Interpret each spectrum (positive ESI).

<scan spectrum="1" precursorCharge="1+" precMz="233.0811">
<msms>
<Peak peak_mz="169.0650" intensity="100" ion="C12H9O+ (loss of CH2O2 + H2O)"/>
<Peak peak_mz="187.0756" intensity="45" ion="C12H11O2+ (loss of CH2O2)"/>
<Peak peak_mz="145.0651" intensity="16" ion="C10H9O+ (loss of C3H4O3)"/>
<Peak peak_mz="141.0700" intensity="11" ion="C11H9+ (loss of C2H4O4)"/>
<Peak peak_mz="143.0493" intensity="6" ion="C10H7O+ (loss of C3H6O3)"/>
</msms>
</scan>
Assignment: C13H13O4+; most likely C13H12O4 as [M+H]+. No structure assigned. Class: Naphthalenes. Confidence 0.98. Retention time: 4.0 min.
Structure candidates for C13H12O4 [M+H]+, most likely first: 2-hydroxy-3-naphthalen-1-yloxypropanoic acid, O=C(O)C(O)COc1cccc2ccccc12, p=0.46 | not listed, p=0.54

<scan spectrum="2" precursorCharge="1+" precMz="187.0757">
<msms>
<Peak peak_mz="169.0650" intensity="100" ion="C12H9O+ (loss of H2O)"/>
<Peak peak_mz="187.0755" intensity="35" ion="C12H11O2+ precursor"/>
<Peak peak_mz="141.0700" intensity="19" ion="C11H9+ (loss of CH2O2)"/>
<Peak peak_mz="143.0493" intensity="11" ion="C10H7O+ (loss of C2H4O)"/>
<Peak peak_mz="115.0546" intensity="4" ion="C9H7+ (loss of C3H4O2)"/>
</msms>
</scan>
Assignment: The ion is C12H11O2+. May be an in-source fragment. Confidence 1.00. Retention time: 4.0 min.

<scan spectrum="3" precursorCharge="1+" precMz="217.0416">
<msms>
<Peak peak_mz="217.0418" intensity="100" ion="C13H10ClO+ precursor"/>
<Peak peak_mz="182.0730" intensity="35" ion="C13H10O+•"/>
<Peak peak_mz="181.0649" intensity="11" ion="C13H9O+ (loss of HCl)"/>
<Peak peak_mz="153.0698" intensity="2" ion="C12H9+ (loss of CHClO)"/>
<Peak peak_mz="199.0307" intensity="1"/>
</msms>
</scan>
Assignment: The ion is C13H10ClO+. Confidence 0.98. Retention time: 4.0 min.

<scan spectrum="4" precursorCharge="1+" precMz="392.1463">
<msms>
<Peak peak_mz="135.0607" intensity="100" ion="C9H8F+"/>
<Peak peak_mz="133.0651" intensity="60" ion="C9H9O+"/>
<Peak peak_mz="392.1459" intensity="38" ion="C24H20F2NO2+ precursor"/>
<Peak peak_mz="161.0602" intensity="26" ion="C10H9O2+"/>
<Peak peak_mz="201.0710" intensity="13"/>
<Peak peak_mz="107.0496" intensity="10" ion="C7H7O+"/>
<Peak peak_mz="257.0835" intensity="8"/>
<Peak peak_mz="364.1506" intensity="7"/>
<Peak peak_mz="105.0704" intensity="7" ion="C8H9+"/>
<Peak peak_mz="159.0805" intensity="7"/>
<Peak peak_mz="109.0453" intensity="6" ion="C7H6F+ fluorobenzyl"/>
<Peak peak_mz="161.0761" intensity="5"/>
<Peak peak_mz="147.0445" intensity="5" ion="C9H7O2+"/>
<Peak peak_mz="149.0236" intensity="3"/>
<Peak peak_mz="253.1015" intensity="3" ion="C20H13+"/>
</msms>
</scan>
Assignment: Ezetimibe, C24H21F2NO3, [M+H-H2O]+, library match (level 2). SMILES O=C1C(CCC(O)c2ccc(F)cc2)C(c2ccc(O)cc2)N1c1ccc(F)cc1. (Organoheterocyclic compounds > Lactams). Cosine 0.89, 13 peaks. Retention time: 4.5 min.

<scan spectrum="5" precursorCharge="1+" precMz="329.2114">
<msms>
<Peak peak_mz="203.1070" intensity="100" ion="C13H15O2+"/>
<Peak peak_mz="165.0913" intensity="90" ion="C10H13O2+"/>
<Peak peak_mz="329.2115" intensity="45" ion="C21H29O3+ precursor"/>
<Peak peak_mz="311.2003" intensity="24"/>
<Peak peak_mz="199.1120" intensity="18" ion="C14H15O+"/>
<Peak peak_mz="177.1277" intensity="15" ion="C12H17O+"/>
<Peak peak_mz="93.0707" intensity="13" ion="C7H9+"/>
<Peak peak_mz="217.1229" intensity="13" ion="C14H17O2+"/>
<Peak peak_mz="81.0706" intensity="12" ion="C6H9+"/>
<Peak peak_mz="175.1118" intensity="10" ion="C12H15O+"/>
<Peak peak_mz="95.0860" intensity="10" ion="C7H11+"/>
<Peak peak_mz="107.0862" intensity="9" ion="C8H11+"/>
<Peak peak_mz="189.0910" intensity="9" ion="C12H13O2+"/>
<Peak peak_mz="231.1379" intensity="8" ion="C15H19O2+ (loss of C6H10O)"/>
<Peak peak_mz="159.1168" intensity="8" ion="C12H15+"/>
<Peak peak_mz="147.1170" intensity="7" ion="C11H15+"/>
<Peak peak_mz="149.0964" intensity="7" ion="C10H13O+"/>
<Peak peak_mz="109.1016" intensity="7" ion="C8H13+"/>
<Peak peak_mz="177.0910" intensity="6" ion="C11H13O2+"/>
<Peak peak_mz="149.1328" intensity="6" ion="C11H17+"/>
<Peak peak_mz="85.0291" intensity="5" ion="C4H5O2+"/>
<Peak peak_mz="191.1071" intensity="5" ion="C12H15O2+"/>
<Peak peak_mz="187.1117" intensity="5" ion="C13H15O+"/>
<Peak peak_mz="201.1278" intensity="5" ion="C14H17O+"/>
<Peak peak_mz="151.0756" intensity="5" ion="C9H11O2+"/>
<Peak peak_mz="137.0961" intensity="4" ion="C9H13O+"/>
<Peak peak_mz="205.1226" intensity="4" ion="C13H17O2+"/>
<Peak peak_mz="255.1385" intensity="4" ion="C17H19O2+ (loss of C4H10O)"/>
</msms>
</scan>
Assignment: The ion is C21H29O3+. Confidence 1.00. Retention time: 4.7 min.

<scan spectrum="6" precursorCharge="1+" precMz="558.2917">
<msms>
<Peak peak_mz="347.2224" intensity="100" ion="C21H31O4+"/>
<Peak peak_mz="165.0911" intensity="64" ion="C10H13O2+"/>
<Peak peak_mz="329.2116" intensity="44" ion="C21H29O3+"/>
<Peak peak_mz="203.1070" intensity="33" ion="C13H15O2+"/>
<Peak peak_mz="311.2006" intensity="17"/>
<Peak peak_mz="205.1223" intensity="14" ion="C13H17O2+"/>
<Peak peak_mz="177.1275" intensity="11" ion="C12H17O+"/>
<Peak peak_mz="217.1238" intensity="8" ion="C14H17O2+"/>
<Peak peak_mz="175.1124" intensity="7" ion="C12H15O+"/>
<Peak peak_mz="149.0968" intensity="7" ion="C10H13O+"/>
<Peak peak_mz="177.0916" intensity="6" ion="C11H13O2+"/>
<Peak peak_mz="189.0922" intensity="5" ion="C12H13O2+"/>
<Peak peak_mz="199.1126" intensity="5" ion="C14H15O+"/>
<Peak peak_mz="107.0862" intensity="5" ion="C8H11+"/>
<Peak peak_mz="149.1335" intensity="4" ion="C11H17+"/>
<Peak peak_mz="81.0707" intensity="4"/>
<Peak peak_mz="95.0864" intensity="4"/>
<Peak peak_mz="231.1412" intensity="4"/>
<Peak peak_mz="191.1083" intensity="4"/>
<Peak peak_mz="147.1179" intensity="3"/>
<Peak peak_mz="105.0882" intensity="3"/>
</msms>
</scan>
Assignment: C27H44NO11+; most likely C27H40O11 as [M+NH4]+. No structure assigned. Confidence 0.96. Retention time: 4.7 min.

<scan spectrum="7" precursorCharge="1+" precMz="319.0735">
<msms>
<Peak peak_mz="233.0367" intensity="100" ion="C13H10ClO2+ (loss of C4H6O2)"/>
<Peak peak_mz="138.9947" intensity="39" ion="C7H4ClO+"/>
<Peak peak_mz="121.0288" intensity="16" ion="C7H5O2+"/>
<Peak peak_mz="319.0732" intensity="5" ion="C17H16ClO4+ precursor"/>
</msms>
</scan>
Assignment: [M+H]+ of C17H15ClO4: Fenofibric acid, CC(C)(Oc1ccc(C(=O)c2ccc(Cl)cc2)cc1)C(=O)O, or an isomer much like it. Class: Benzene and substituted derivatives. Confidence 0.99. Retention time: 4.7 min.
Structure candidates for C17H15ClO4 [M+H]+, most likely first: Fenofibric acid, CC(C)(Oc1ccc(C(=O)c2ccc(Cl)cc2)cc1)C(=O)O, p=0.48 | not listed, p=0.52

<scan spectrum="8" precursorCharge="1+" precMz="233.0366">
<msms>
<Peak peak_mz="138.9948" intensity="100" ion="C7H4ClO+ (loss of C6H6O)"/>
<Peak peak_mz="233.0367" intensity="58" ion="C13H10ClO2+ precursor"/>
<Peak peak_mz="121.0288" intensity="53" ion="C7H5O2+"/>
<Peak peak_mz="149.0601" intensity="18" ion="C9H9O2+ (loss of C4HCl)"/>
<Peak peak_mz="205.1222" intensity="8"/>
</msms>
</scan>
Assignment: C13H10ClO2+; most likely C13H9ClO2 as [M+H]+. No structure assigned. Class: Benzene and substituted derivatives. Confidence 0.98. Retention time: 4.7 min.
Structure candidates for C13H9ClO2 [M+H]+, most likely first: 4-Chloro-4'-hydroxybenzophenone, O=C(c1ccc(O)cc1)c1ccc(Cl)cc1, p=0.11 | not listed, p=0.89

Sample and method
Organism: Homo sapiens
Mass spectrometer: Q Exactive
This injection: material: blood plasma; clinical group: healthy; method: C18 reverse phase, positive mode, Q Exactive; extract: methanol-water (4:1)
Title: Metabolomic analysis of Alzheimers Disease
Tags: Alzheimer's, Plasma, CSF
Accession: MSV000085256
